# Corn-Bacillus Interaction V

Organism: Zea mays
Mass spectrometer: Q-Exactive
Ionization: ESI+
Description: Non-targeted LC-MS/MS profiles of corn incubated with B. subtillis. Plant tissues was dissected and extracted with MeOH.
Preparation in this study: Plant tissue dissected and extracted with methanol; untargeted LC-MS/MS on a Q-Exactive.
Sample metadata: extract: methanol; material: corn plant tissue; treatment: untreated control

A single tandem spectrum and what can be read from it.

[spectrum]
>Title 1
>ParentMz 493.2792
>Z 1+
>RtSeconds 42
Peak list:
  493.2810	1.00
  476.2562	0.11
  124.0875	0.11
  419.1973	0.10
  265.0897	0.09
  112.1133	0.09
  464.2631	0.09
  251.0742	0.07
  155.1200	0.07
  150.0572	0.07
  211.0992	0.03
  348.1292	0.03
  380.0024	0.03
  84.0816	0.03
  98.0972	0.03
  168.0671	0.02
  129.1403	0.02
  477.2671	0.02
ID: C28H37N4O4+; most likely C28H36N4O4 as [M+H]+. No structure assigned.
Peak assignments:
m/z 84.0816 C5H10N+
m/z 98.0972 C6H12N+
m/z 124.0875 C6H10N3+
m/z 265.0897 C20H11N+•
m/z 419.1973 C25H27N2O4+
m/z 476.2562 C28H34N3O4+
m/z 493.2810 C28H37N4O4+ (precursor)
Candidates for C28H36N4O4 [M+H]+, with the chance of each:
O=C1C2c3cc(ccc3OC2c2ccc(O)cc2)C2CC(O)=NCCCN1CCCCNCCCN2, p=0.49
O=C1CC2NCCCNCCCCN(CCCN1)C(=O)C1c3c(cccc32)OC1c1ccc(O)cc1, p=0.05
O=C1CC2NCCCNCCCCN(CCCN1)C(=O)C=Cc1ccc(O)c(c1)Oc1ccc2cc1, p=0.04
something else, p=0.42
